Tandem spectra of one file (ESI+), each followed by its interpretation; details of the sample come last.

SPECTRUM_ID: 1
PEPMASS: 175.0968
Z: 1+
mass=55.0184, height=27 (C3H3O+)
mass=55.0548, height=189 (C4H7+)
mass=69.0702, height=167 (C5H9+)
mass=83.0857, height=1000 (C6H11+ loss of C2H4O4)
mass=84.0890, height=30
mass=87.0805, height=24 (C5H11O+ loss of C3H4O3)
mass=93.0699, height=28 (C7H9+ loss of CH6O4)
mass=105.0700, height=27
mass=111.0805, height=394 (C7H11O+ loss of CH2O2 + H2O)
mass=119.0856, height=23
mass=129.0909, height=98 (C7H13O2+ loss of CH2O2)
mass=139.0754, height=52 (C8H11O2+ loss of 2 H2O)
mass=157.0861, height=121 (C8H13O3+ loss of H2O)
mass=175.0965, height=277 (C8H15O4+ precursor)
Assignment: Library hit: Suberic acid; C8H14O4; [M+H]+; O=C(O)CCCCCCC(=O)O. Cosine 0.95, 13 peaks. Observed at 140 s.

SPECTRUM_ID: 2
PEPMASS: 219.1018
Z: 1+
mass=129.0698, height=108 (C10H9+ loss of C3H6O3)
mass=131.0855, height=228 (C10H11+ loss of C3H4O3)
mass=141.0698, height=139 (C11H9+ loss of C2H6O3)
mass=157.0648, height=148 (C11H9O+ loss of C2H6O2)
mass=158.0728, height=56
mass=159.0806, height=281 (C11H11O+ loss of C2H4O2)
mass=169.0647, height=109 (C12H9O+ loss of CH6O2)
mass=174.0676, height=376 (C11H10O2+•)
mass=175.0751, height=105 (C11H11O2+ loss of C2H4O)
mass=186.0675, height=93
mass=189.0910, height=944 (C12H13O2+ loss of CH2O)
mass=191.1066, height=80 (C12H15O2+ loss of CO)
mass=201.0910, height=367 (C13H13O2+ loss of H2O)
mass=219.1017, height=1000 (C13H15O3+ precursor)
Assignment: Ion formula C13H15O3+; adduct and structure open. Observed at 140 s.

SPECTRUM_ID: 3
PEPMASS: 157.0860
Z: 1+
mass=55.0184, height=70 (C3H3O+)
mass=55.0548, height=569 (C4H7+)
mass=56.9653, height=28
mass=67.0546, height=36
mass=69.0702, height=375 (C5H9+ loss of C3H4O3)
mass=83.0857, height=1000 (C6H11+ loss of C2H2O3)
mass=84.0889, height=27
mass=87.0806, height=41 (C5H11O+ loss of C3H2O2)
mass=93.0699, height=75 (C7H9+ loss of CH2O2 + H2O)
mass=95.0855, height=32
mass=97.0649, height=60 (C6H9O+ loss of C2H4O2)
mass=111.0805, height=142 (C7H11O+ loss of CH2O2)
mass=139.0753, height=72 (C8H11O2+ loss of H2O)
mass=157.0863, height=33 (C8H13O3+ precursor)
Assignment: Ion formula C8H13O3+; adduct and structure open. Observed at 140 s.

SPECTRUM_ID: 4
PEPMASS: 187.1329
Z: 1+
mass=55.0183, height=30
mass=79.0544, height=30
mass=81.0700, height=229 (C6H9+)
mass=85.0286, height=26
mass=95.0856, height=248 (C7H11+ loss of C3H8O3)
mass=97.0648, height=1000 (C6H9O+ loss of C4H10O2)
mass=99.0804, height=49 (C6H11O+ loss of C4H8O2)
mass=109.1011, height=29
mass=123.0804, height=276
mass=127.0753, height=44 (C7H11O2+ loss of C3H8O)
mass=133.1012, height=26
mass=141.0910, height=914 (C8H13O2+ loss of C2H6O)
mass=142.0944, height=34
mass=151.0756, height=29
Assignment: Ion formula C10H19O3+; adduct and structure open. Observed at 140 s.

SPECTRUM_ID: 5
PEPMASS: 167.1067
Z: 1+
mass=79.0545, height=146 (C6H7+ loss of C4H8O2)
mass=81.0701, height=142 (C6H9+ loss of C4H6O2)
mass=84.9599, height=579
mass=93.0699, height=185 (C7H9+ loss of C3H6O2)
mass=102.9703, height=120
mass=105.0699, height=97 (C8H9+ loss of C2H6O2)
mass=107.0856, height=1000 (C8H11+ loss of C2H4O2)
mass=109.0648, height=361 (C7H9O+ loss of C3H6O)
mass=121.1012, height=371
mass=125.0961, height=88
mass=131.0855, height=95 (C10H11+ loss of 2 H2O)
mass=149.0599, height=96
mass=149.0962, height=681 (C10H13O+ loss of H2O)
mass=167.1067, height=481 (C10H15O2+ precursor)
Assignment: Ion formula C10H15O2+; adduct and structure open. Observed at 141 s.

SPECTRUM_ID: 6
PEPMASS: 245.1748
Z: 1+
mass=59.0496, height=583 (C3H7O+)
mass=71.0495, height=511 (C4H7O+)
mass=99.0441, height=364 (C5H7O2+)
mass=99.0805, height=396 (C6H11O+)
mass=109.1012, height=643 (C8H13+)
mass=123.0804, height=1000
mass=125.0961, height=382
mass=127.1117, height=430 (C8H15O+)
mass=133.1012, height=489
mass=151.1118, height=750 (C10H15O+ loss of C3H10O3)
mass=191.1431, height=367 (C13H19O+ loss of 3 H2O)
mass=193.1223, height=448 (C12H17O2+ loss of CH8O2)
mass=209.1536, height=957 (C13H21O2+ loss of 2 H2O)
mass=211.1329, height=741 (C12H19O3+ loss of CH6O)
Assignment: Likely formula C13H24O4 ([M+H]+, ion C13H25O4+). Observed at 141 s.

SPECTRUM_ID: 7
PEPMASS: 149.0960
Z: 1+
mass=56.9653, height=74
mass=69.0339, height=66 (C4H5O+ loss of C6H8)
mass=79.0545, height=73 (C6H7+ loss of C4H6O)
mass=91.0543, height=107 (C7H7+ loss of C3H6O)
mass=93.0699, height=184 (C7H9+ loss of C3H4O)
mass=95.0855, height=38 (C7H11+ loss of C3H2O)
mass=105.0699, height=92 (C8H9+ loss of C2H4O)
mass=107.0492, height=38 (C7H7O+ loss of C3H6)
mass=107.0855, height=174 (C8H11+ loss of C2H2O)
mass=121.0648, height=88 (C8H9O+ loss of C2H4)
mass=121.1012, height=114
mass=122.0191, height=63
mass=131.0855, height=150 (C10H11+ loss of H2O)
mass=149.0962, height=1000 (C10H13O+ precursor)
Assignment: Ion formula C10H13O+; adduct and structure open. Co-elutes with scan 5, which gives this ion as a fragment: possibly formed in the source. Observed at 142 s.

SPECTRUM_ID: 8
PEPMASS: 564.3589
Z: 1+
mass=73.0650, height=19 (C4H9O+)
mass=87.0441, height=97 (C4H7O2+)
mass=89.0597, height=1000 (C4H9O2+ (piece *CCOCCO))
mass=90.0630, height=13
mass=107.0702, height=11
mass=117.0910, height=12 (C6H13O2+)
mass=131.0702, height=33 (C6H11O3+)
mass=133.0858, height=547
mass=134.0891, height=13
mass=175.0964, height=18 (C8H15O4+)
mass=177.1121, height=146 (C8H17O4+ (piece *CCOCCOCCOCCO))
mass=221.1382, height=23 (C10H21O5+ (piece *CCOCCOCCOCCOCCO))
mass=547.3309, height=24 (C24H51O13+ loss of NH3)
Assignment: Putatively dodecaethylene glycol (C24H50O13, [M+NH4]+): O(CCOCCO)CCOCCOCCOCCOCCOCCOCCOCCOCCOCCO. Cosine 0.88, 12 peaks. Observed at 143 s.

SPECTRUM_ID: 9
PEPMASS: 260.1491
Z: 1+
mass=99.0441, height=191 (C5H7O2+)
mass=123.0804, height=173
mass=125.0961, height=333
mass=143.1067, height=729 (C8H15O2+)
mass=149.0962, height=200 (C10H13O+)
mass=161.0962, height=171 (C11H13O+ loss of CH9NO4)
mass=165.0910, height=179 (C10H13O2+ loss of C2H9NO3)
mass=179.1067, height=342 (C11H15O2+ loss of CH7NO3)
mass=183.1016, height=696 (C10H15O3+ loss of C2H7NO2)
mass=207.1017, height=1000 (C12H15O3+ loss of 2 H2O + NH3)
mass=207.1374, height=313
mass=225.1125, height=297 (C12H17O4+ loss of H2O + NH3)
mass=225.1478, height=183
mass=243.1226, height=610 (C12H19O5+ loss of NH3)
Assignment: Likely formula C12H18O5 ([M+NH4]+, ion C12H22NO5+). Observed at 145 s.

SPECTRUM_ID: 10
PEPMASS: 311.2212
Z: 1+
mass=71.0495, height=365 (C4H7O+)
mass=99.0441, height=551 (C5H7O2+)
mass=107.0856, height=410 (C8H11+)
mass=109.0649, height=354 (C7H9O+)
mass=109.1012, height=662 (C8H13+)
mass=123.0804, height=593
mass=125.0961, height=975
mass=127.1118, height=495 (C8H15O+)
mass=155.1067, height=689 (C9H15O2+)
mass=165.0912, height=345 (C10H13O2+)
mass=173.1174, height=1000 (C9H17O3+)
mass=189.1273, height=428
mass=275.1446, height=409
mass=293.1479, height=543
Assignment: Ion formula C18H31O4+; adduct and structure open. Observed at 145 s.

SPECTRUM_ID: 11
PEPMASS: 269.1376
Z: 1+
mass=81.0701, height=376 (C6H9+)
mass=95.0856, height=673 (C7H11+)
mass=99.0441, height=461 (C5H7O2+)
mass=105.0699, height=191 (C8H9+)
mass=109.0648, height=197 (C7H9O+)
mass=123.0804, height=907
mass=125.0598, height=167 (C7H9O2+)
mass=129.0546, height=430 (C6H9O3+)
mass=141.0910, height=1000 (C8H13O2+)
mass=173.0963, height=217 (C12H13O+ loss of C2H8O4)
mass=233.1177, height=167 (C14H17O3+ loss of 2 H2O)
mass=233.1535, height=171
mass=251.1273, height=181 (C14H19O4+ loss of H2O)
mass=269.1359, height=244 (C14H21O5+ precursor)
Assignment: The ion is best explained as C14H21O5+. Observed at 146 s.

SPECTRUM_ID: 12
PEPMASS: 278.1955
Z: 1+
mass=59.0497, height=1000 (C3H7O+)
mass=71.0495, height=142 (C4H7O+)
mass=81.0701, height=67 (C6H9+)
mass=85.0649, height=65 (C5H9O+)
mass=97.1012, height=74 (C7H13+)
mass=99.0441, height=72 (C5H7O2+)
mass=107.0856, height=189 (C8H11+)
mass=109.0648, height=73 (C7H9O+)
mass=123.0804, height=55
mass=125.0961, height=307
mass=139.1119, height=75 (C9H15O+)
mass=143.1067, height=311 (C8H15O2+)
mass=149.0963, height=59 (C10H13O+)
mass=243.1591, height=233 (C13H23O4+ loss of H2O + NH3)
Assignment: Likely formula C13H24O5 ([M+NH4]+, ion C13H28NO5+). Observed at 147 s.

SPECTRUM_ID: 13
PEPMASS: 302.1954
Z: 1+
mass=83.0493, height=253 (C5H7O+)
mass=99.0441, height=371 (C5H7O2+)
mass=101.0598, height=113 (C5H9O2+)
mass=109.0649, height=115 (C7H9O+)
mass=127.0754, height=1000 (C7H11O2+)
mass=149.0962, height=81 (C10H13O+)
mass=167.1068, height=155 (C10H15O2+)
mass=173.0962, height=83 (C12H13O+)
mass=181.0498, height=78
mass=189.1274, height=115 (C13H17O+)
mass=191.1069, height=93 (C12H15O2+)
mass=231.1379, height=193 (C15H19O2+ loss of H9NO3)
mass=249.1486, height=192 (C15H21O3+ loss of 2 H2O + NH3)
mass=267.1588, height=190 (C15H23O4+ loss of H2O + NH3)
Assignment: Likely formula C15H24O5 ([M+NH4]+, ion C15H28NO5+). Observed at 148 s.
Candidates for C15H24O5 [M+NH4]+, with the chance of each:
- 14-hydroxypentadecane-2,5,8,11-tetrone, CC(=O)CCC(=O)CCC(=O)CCC(=O)CCC(C)O: 15%
- none of these: 85%

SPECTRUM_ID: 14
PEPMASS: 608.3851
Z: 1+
mass=73.0651, height=20 (C4H9O+)
mass=87.0442, height=122 (C4H7O2+)
mass=89.0598, height=1000 (C4H9O2+)
mass=90.0630, height=16
mass=107.0703, height=10
mass=117.0910, height=15 (C6H13O2+)
mass=131.0703, height=39
mass=133.0859, height=558
mass=134.0893, height=15
mass=175.0964, height=20
mass=177.1122, height=131 (C8H17O4+)
mass=221.1387, height=20 (C10H21O5+)
mass=447.3464, height=10
mass=591.3588, height=14
Assignment: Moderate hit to HO-PEG13-OH, OCCOCCOCCOCCOCCOCCOCCOCCOCCOCCOCCOCCOCCO; C26H54O14 as [M+NH4]+. The formula is firmer than the structure. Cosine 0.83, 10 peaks. Observed at 148 s.

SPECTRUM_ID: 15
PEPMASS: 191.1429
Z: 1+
mass=69.0703, height=82 (C5H9+)
mass=105.0700, height=111 (C8H9+ loss of C5H10O)
mass=107.0856, height=196 (C8H11+ loss of C5H8O)
mass=109.1013, height=128 (C8H13+ loss of C5H6O)
mass=119.0856, height=89 (C9H11+ loss of C4H8O)
mass=121.1012, height=129
mass=131.0855, height=176 (C10H11+ loss of C3H8O)
mass=133.1012, height=1000
mass=135.0804, height=205
mass=137.0961, height=143 (C9H13O+ loss of C4H6)
mass=145.1013, height=108 (C11H13+ loss of C2H6O)
mass=149.1326, height=178 (C11H17+ loss of C2H2O)
mass=173.1326, height=319 (C13H17+ loss of H2O)
mass=191.1430, height=511 (C13H19O+ precursor)
Assignment: Ion formula C13H19O+; adduct and structure open. Observed at 149 s.

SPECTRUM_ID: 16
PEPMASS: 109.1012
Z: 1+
mass=55.0548, height=64 (C4H7+ loss of C4H6)
mass=65.0390, height=20
mass=67.0546, height=1000 (C5H7+ loss of C3H6)
mass=68.0579, height=24
mass=69.0703, height=32
mass=77.9989, height=19
mass=79.0545, height=69 (C6H7+ loss of C2H6)
mass=81.0701, height=343 (C6H9+ loss of C2H4)
mass=86.0065, height=45
mass=87.0042, height=421
mass=91.0543, height=12
mass=96.0093, height=53
mass=107.0855, height=39
mass=109.1013, height=949 (C8H13+ precursor)
Assignment: Ion formula C8H13+; adduct and structure open. Observed at 149 s.

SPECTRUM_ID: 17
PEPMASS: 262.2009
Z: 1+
mass=71.0494, height=144 (C4H7O+)
mass=99.0441, height=109 (C5H7O2+)
mass=99.0804, height=111 (C6H11O+)
mass=109.1012, height=870 (C8H13+)
mass=123.0804, height=239
mass=127.0754, height=108 (C7H11O2+)
mass=127.1117, height=924 (C8H15O+)
mass=149.1325, height=111 (C11H17+)
mass=151.1118, height=375 (C10H15O+)
mass=169.1223, height=128 (C10H17O2+ loss of C3H11NO2)
mass=173.1326, height=108 (C13H17+ loss of H11NO4)
mass=191.1430, height=234 (C13H19O+ loss of H9NO3)
mass=209.1536, height=777 (C13H21O2+ loss of 2 H2O + NH3)
mass=227.1643, height=1000 (C13H23O3+ loss of H2O + NH3)
Assignment: Likely formula C13H24O4 ([M+NH4]+, ion C13H28NO4+). Observed at 149 s.
Candidates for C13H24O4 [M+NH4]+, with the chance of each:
- CC(=O)CCC(O)C1(C)CCC(C(C)(C)O)O1: 11%
- none of these: 89%

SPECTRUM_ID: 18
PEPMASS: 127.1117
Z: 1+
mass=55.0547, height=16
mass=57.0340, height=16
mass=67.0546, height=286 (C5H7+ loss of C3H8O)
mass=69.0702, height=457 (C5H9+ loss of C3H6O)
mass=70.0736, height=12
mass=71.0495, height=104 (C4H7O+ loss of C4H8)
mass=79.0544, height=12
mass=81.0701, height=107 (C6H9+ loss of C2H6O)
mass=83.0493, height=74 (C5H7O+ loss of C3H8)
mass=84.9598, height=18
mass=109.0652, height=16
mass=109.1013, height=1000 (C8H13+ loss of H2O)
mass=110.1046, height=39
mass=127.1117, height=37 (C8H15O+ precursor)
Assignment: Ion formula C8H15O+; adduct and structure open. Observed at 149 s.

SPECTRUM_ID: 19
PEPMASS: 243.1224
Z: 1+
mass=59.0496, height=967 (C3H7O+)
mass=71.0494, height=310 (C4H7O+)
mass=95.0856, height=358 (C7H11+)
mass=99.0441, height=397 (C5H7O2+)
mass=101.0598, height=331 (C5H9O2+)
mass=107.0856, height=292 (C8H11+)
mass=123.0804, height=491
mass=125.0961, height=302
mass=143.1067, height=283 (C8H15O2+)
mass=161.0962, height=352 (C11H13O+ loss of CH6O4)
mass=179.1067, height=459 (C11H15O2+ loss of CH2O2 + H2O)
mass=183.1016, height=778 (C10H15O3+ loss of C2H4O2)
mass=207.1017, height=1000 (C12H15O3+ loss of 2 H2O)
mass=225.1124, height=291 (C12H17O4+ loss of H2O)
Assignment: Likely formula C12H18O5 ([M+H]+, ion C12H19O5+). Observed at 150 s.

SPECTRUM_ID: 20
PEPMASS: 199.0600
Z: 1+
mass=74.0967, height=22
mass=93.0699, height=29
mass=95.0492, height=244 (C6H7O+)
mass=121.1012, height=24
mass=123.0441, height=161 (C7H7O2+ loss of C2H4O3)
mass=140.0468, height=1000 (C7H8O3+•)
mass=153.0912, height=35
mass=155.0703, height=217 (C8H11O3+ loss of CO2)
mass=163.1119, height=26
mass=167.0340, height=21 (C8H7O4+ loss of CH4O)
mass=181.0496, height=59 (C9H9O4+ loss of H2O)
mass=181.0860, height=31
mass=181.1222, height=30
mass=199.0600, height=22 (C9H11O5+ precursor)
Assignment: Formula C9H10O5, ion [M+H]+. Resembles Syringic acid (COc1cc(C(=O)O)cc(OC)c1O) but not peak for peak; possibly an isomer. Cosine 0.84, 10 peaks. Observed at 150 s.

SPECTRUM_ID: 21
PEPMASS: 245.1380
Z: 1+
mass=55.0547, height=214 (C4H7+)
mass=57.0340, height=157 (C3H5O+)
mass=67.0546, height=132 (C5H7+)
mass=81.0700, height=88 (C6H9+)
mass=83.0856, height=251 (C6H11+)
mass=97.1012, height=873 (C7H13+)
mass=107.0855, height=219 (C8H11+)
mass=125.0961, height=1000
mass=135.0804, height=97
mass=153.0910, height=78 (C9H13O2+ loss of C3H8O3)
mass=171.1015, height=160 (C9H15O3+ loss of C3H6O2)
mass=189.1120, height=775 (C9H17O4+ loss of C3H4O)
mass=227.1278, height=210 (C12H19O4+ loss of H2O)
mass=245.1382, height=573 (C12H21O5+ precursor)
Assignment: Ion formula C12H21O5+; adduct and structure open. Observed at 151 s.

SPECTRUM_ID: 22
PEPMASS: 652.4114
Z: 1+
mass=73.0651, height=21 (C4H9O+)
mass=87.0442, height=138 (C4H7O2+)
mass=89.0598, height=1000 (C4H9O2+)
mass=90.0630, height=11
mass=107.0703, height=13
mass=117.0910, height=18 (C6H13O2+)
mass=131.0703, height=39 (C6H11O3+)
mass=133.0859, height=561
mass=175.0963, height=23 (C8H15O4+)
mass=177.1122, height=143 (C8H17O4+)
mass=221.1384, height=22 (C10H21O5+)
mass=447.3462, height=14
mass=635.3837, height=11
Assignment: [M+NH4]+ of C28H58O15. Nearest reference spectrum HO-PEG14-OH, OCCOCCOCCOCCOCCOCCOCCOCCOCCOCCOCCOCCOCCOCCO; the fit is partial, so an isomer is as likely. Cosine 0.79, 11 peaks. Observed at 152 s.

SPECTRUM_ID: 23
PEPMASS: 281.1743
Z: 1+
mass=71.0495, height=487 (C4H7O+)
mass=97.1012, height=438 (C7H13+)
mass=99.0441, height=1000 (C5H7O2+)
mass=125.0961, height=785
mass=127.1118, height=486 (C8H15O+)
mass=135.0804, height=358
mass=177.0911, height=437 (C11H13O2+)
mass=189.1121, height=689 (C9H17O4+ loss of C7H8)
mass=227.1270, height=715 (C12H19O4+ loss of C4H6)
mass=245.1381, height=511
mass=245.1556, height=349
mass=263.1275, height=378
mass=263.1642, height=509 (C16H23O3+ loss of H2O)
mass=281.1727, height=417 (C16H25O4+ precursor)
Assignment: Ion formula C16H25O4+; adduct and structure open. Observed at 153 s.

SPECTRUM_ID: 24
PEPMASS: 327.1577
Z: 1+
mass=103.0543, height=47 (C8H7+)
mass=109.0649, height=42 (C7H9O+)
mass=121.0648, height=67 (C8H9O+)
mass=131.0492, height=134 (C9H7O+)
mass=133.0648, height=391 (C9H9O+)
mass=135.0805, height=92
mass=137.0598, height=1000 (C8H9O2+)
mass=145.0649, height=78 (C10H9O+)
mass=151.0755, height=153 (C9H11O2+)
mass=163.0755, height=725 (C10H11O2+)
mass=175.0756, height=37
mass=263.1064, height=46 (C18H15O2+ loss of C2H8O2)
mass=295.1324, height=116 (C19H19O3+ loss of CH4O)
mass=327.1583, height=78 (C20H23O4+ precursor)
Assignment: Ion formula C20H23O4+; adduct and structure open. Observed at 155 s.

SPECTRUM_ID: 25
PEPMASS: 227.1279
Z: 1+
mass=55.0548, height=117 (C4H7+)
mass=67.0546, height=153 (C5H7+)
mass=79.0545, height=78 (C6H7+)
mass=81.0701, height=78 (C6H9+)
mass=83.0857, height=87 (C6H11+)
mass=93.0700, height=54 (C7H9+)
mass=97.1013, height=387 (C7H13+)
mass=107.0856, height=146 (C8H11+)
mass=109.1013, height=150 (C8H13+)
mass=125.0962, height=542
mass=135.0805, height=72
mass=171.1017, height=83 (C9H15O3+ loss of C3H4O)
mass=189.1122, height=279 (C9H17O4+ loss of C3H2)
mass=227.1281, height=1000 (C12H19O4+ precursor)
Assignment: Ion formula C12H19O4+; adduct and structure open. Observed at 157 s.

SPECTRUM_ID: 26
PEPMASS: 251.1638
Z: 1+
mass=85.0650, height=548 (C5H9O+)
mass=93.0700, height=885 (C7H9+)
mass=99.0441, height=413 (C5H7O2+)
mass=109.0649, height=715 (C7H9O+)
mass=111.0805, height=511 (C7H11O+)
mass=123.0805, height=788
mass=125.0962, height=448
mass=133.1013, height=926
mass=151.1119, height=544 (C10H15O+)
mass=169.0864, height=398 (C9H13O3+ loss of C6H10)
mass=169.1225, height=1000 (C10H17O2+ loss of C5H6O)
mass=175.1118, height=450 (C12H15O+ loss of C3H8O2)
mass=233.1535, height=514 (C15H21O2+ loss of H2O)
mass=251.1644, height=998 (C15H23O3+ precursor)
Assignment: Ion formula C15H23O3+; adduct and structure open. Observed at 158 s.

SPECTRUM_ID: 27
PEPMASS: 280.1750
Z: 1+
mass=55.0547, height=55 (C4H7+)
mass=67.0546, height=45 (C5H7+)
mass=83.0857, height=97 (C6H11+)
mass=97.1013, height=377 (C7H13+)
mass=107.0856, height=96 (C8H11+)
mass=125.0962, height=572
mass=135.0805, height=54
mass=153.0913, height=49 (C9H13O2+)
mass=171.1017, height=186 (C9H15O3+)
mass=189.1122, height=644 (C9H17O4+ loss of C3H9NO2)
mass=227.1281, height=1000 (C12H19O4+ loss of 2 H2O + NH3)
mass=228.1315, height=55
mass=245.1385, height=794 (C12H21O5+ loss of H2O + NH3)
mass=246.1417, height=42
Assignment: Likely formula C12H22O6 ([M+NH4]+, ion C12H26NO6+). Observed at 159 s.

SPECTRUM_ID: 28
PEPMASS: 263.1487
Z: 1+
mass=55.0548, height=166 (C4H7+)
mass=67.0546, height=104 (C5H7+)
mass=79.0545, height=71 (C6H7+)
mass=81.0701, height=64 (C6H9+)
mass=83.0857, height=231 (C6H11+)
mass=97.1013, height=795 (C7H13+)
mass=107.0856, height=201 (C8H11+)
mass=125.0962, height=1000
mass=135.0805, height=95
mass=153.0911, height=80 (C9H13O2+)
mass=171.1017, height=196 (C9H15O3+ loss of C3H8O3)
mass=189.1123, height=815 (C9H17O4+ loss of C3H6O2)
mass=227.1281, height=907 (C12H19O4+ loss of 2 H2O)
mass=245.1384, height=523 (C12H21O5+ loss of H2O)
Assignment: C12H22O6, [M+H]+: MG 9:1;O2 or an isomer (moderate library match). Observed at 159 s.

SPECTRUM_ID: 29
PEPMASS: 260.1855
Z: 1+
mass=71.0495, height=80
mass=95.0857, height=27 (C7H11+)
mass=99.0441, height=104
mass=119.0857, height=28 (C9H11+)
mass=127.0754, height=31
mass=137.0962, height=240 (C9H13O+)
mass=147.1170, height=38 (C11H15+)
mass=149.0963, height=90 (C10H13O+)
mass=165.1276, height=53 (C11H17O+ loss of C2H9NO3)
mass=189.1275, height=100 (C13H17O+ loss of H9NO3)
mass=207.1382, height=1000 (C13H19O2+ loss of 2 H2O + NH3)
mass=208.1415, height=50
mass=225.1488, height=569 (C13H21O3+ loss of H2O + NH3)
mass=226.1521, height=28
Assignment: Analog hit: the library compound | CC(C)(O)C1CC=C(CCO)C(O)C1 | [M+NH4]+ | delta +42.0106 | +C2H2O. Likely C13H22O4, observed as [M+NH4]+. The link is tentative. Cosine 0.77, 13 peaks. Observed at 160 s.

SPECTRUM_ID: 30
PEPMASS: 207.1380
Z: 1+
mass=71.0495, height=51 (C4H7O+)
mass=84.9599, height=115
mass=105.0700, height=54 (C8H9+)
mass=107.0857, height=89 (C8H11+)
mass=119.0856, height=93 (C9H11+ loss of C4H8O2)
mass=121.0649, height=59 (C8H9O+ loss of C5H10O)
mass=123.0805, height=58
mass=147.0806, height=59 (C10H11O+ loss of C3H8O)
mass=147.1170, height=88 (C11H15+ loss of C2H4O2)
mass=149.0963, height=482 (C10H13O+ loss of C3H6O)
mass=161.0963, height=66 (C11H13O+ loss of C2H6O)
mass=165.1276, height=85 (C11H17O+ loss of C2H2O)
mass=189.1276, height=145 (C13H17O+ loss of H2O)
mass=207.1383, height=1000 (C13H19O2+ precursor)
Assignment: Ion formula C13H19O2+; adduct and structure open. Co-elutes with scan 29, which gives this ion as a fragment: possibly formed in the source. Observed at 160 s.

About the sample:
Sample origin: Homo sapiens
Instrument: Q Exactive
Preparation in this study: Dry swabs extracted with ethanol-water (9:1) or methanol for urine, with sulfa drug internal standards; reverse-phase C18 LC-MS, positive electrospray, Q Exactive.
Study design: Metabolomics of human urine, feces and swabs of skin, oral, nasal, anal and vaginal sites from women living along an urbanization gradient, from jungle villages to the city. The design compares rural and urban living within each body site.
Material: anal region
Extract: ethanol-water (9:1)
Method: C18 positive ESI, Q Exactive
Clinical group: healthy
Project: Amerindians UrbanizationGradient
